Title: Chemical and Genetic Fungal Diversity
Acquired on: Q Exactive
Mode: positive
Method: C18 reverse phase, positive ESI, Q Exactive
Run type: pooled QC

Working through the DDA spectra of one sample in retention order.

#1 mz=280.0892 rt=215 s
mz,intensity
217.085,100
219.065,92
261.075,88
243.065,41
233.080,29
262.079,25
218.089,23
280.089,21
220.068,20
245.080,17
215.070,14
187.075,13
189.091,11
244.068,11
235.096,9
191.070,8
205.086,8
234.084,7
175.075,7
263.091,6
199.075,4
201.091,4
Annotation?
No annotation.

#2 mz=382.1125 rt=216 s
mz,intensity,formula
261.075,100,C14H13O5+
305.065,57,C15H13O7+ loss of C2H7NO2
275.037,52,
219.065,51,C12H11O4+
329.210,49,
123.044,44,C7H7O2+
347.221,34,
363.185,34,
263.054,33,C13H11O6+
235.108,33,
136.039,29,
341.135,28,
327.195,27,
86.096,27,
145.101,25,C11H13+
189.163,24,
187.148,23,C14H19+
109.101,22,C8H13+
345.205,20,
183.101,19,C10H15O3+
121.101,19,C9H13+
69.070,19,C5H9+
Best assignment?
Ion formula C17H20NO9+; adduct and structure open.

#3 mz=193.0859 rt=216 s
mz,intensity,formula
175.075,100,C11H11O2+ loss of H2O
193.085,43,C11H13O3+ precursor
123.044,29,C7H7O2+ loss of C4H6O
147.080,19,C10H11O+ loss of CH2O2
56.965,13,
97.991,11,
116.002,7,
174.055,7,
176.079,6,
165.089,5,
175.111,4,
91.054,3,
133.101,3,
What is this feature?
Ion C11H13O3+, likely [M+H]+ of C11H12O3; structure open.

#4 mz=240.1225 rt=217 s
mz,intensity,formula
198.112,100,C10H16NO3+ loss of C2H2O
142.050,98,C6H8NO3+ loss of C6H10O
240.122,48,C12H18NO4+ precursor
199.115,19,
153.091,12,C9H13O2+ loss of C3H5NO2
221.080,11,
181.086,8,C10H13O3+ loss of C2H5NO
163.073,7,
140.034,6,C6H6NO3+
212.128,6,C11H18NO3+ loss of CO
125.023,5,C6H5O3+
166.122,5,C10H16NO+ loss of C2H2O3
139.039,4,C7H7O3+
180.101,4,C10H14NO2+ loss of C2H4O2
125.059,4,C7H9O2+
223.096,3,
143.053,3,
177.088,3,
139.075,3,
Which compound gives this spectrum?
Ion C12H18NO4+, likely [M+H]+ of C12H17NO4; structure open.
Chance of each structure for C12H17NO4 [M+H]+: 11% Dihydroisoflavipucine, Cc1cc2c(c(=O)[nH]1)OC(C(O)CC(C)C)O2 | 89% other

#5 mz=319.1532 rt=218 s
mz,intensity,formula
319.153,100,C18H23O5+ precursor
153.018,54,C7H5O4+
301.143,48,C18H21O4+ loss of H2O
207.065,42,C11H11O4+
155.033,34,C7H7O4+
95.049,28,C6H7O+
107.085,25,C8H11+
179.106,23,C11H15O2+
205.085,17,C12H13O3+
79.054,16,C6H7+
133.101,16,C10H13+
223.095,15,C12H15O4+ loss of C6H8O
207.100,12,C12H15O3+
127.039,9,C6H7O3+
161.096,8,C11H13O+
181.049,8,C9H9O4+
171.028,7,C7H7O5+
234.088,7,C13H14O4+•
283.132,6,C18H19O3+ loss of 2 H2O
105.070,6,C8H9+
125.023,6,C6H5O3+
302.146,5,
What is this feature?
Ion formula C18H23O5+; adduct and structure open.
